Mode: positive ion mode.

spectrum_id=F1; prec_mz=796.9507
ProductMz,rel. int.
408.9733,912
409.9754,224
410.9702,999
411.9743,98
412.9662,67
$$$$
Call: No confident match or formula. RT 3.1 min.

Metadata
Instrument: maXis
Method: LC-MS/MS, qTOF maXis II HD
Material: pesticide standard mix 5
Run type: standard
Title: Pesticide standards on the qTOF Maxis II HD in positive and negative ionisation mode. Collected for the EU project 3D-Plant2Cells
Accession: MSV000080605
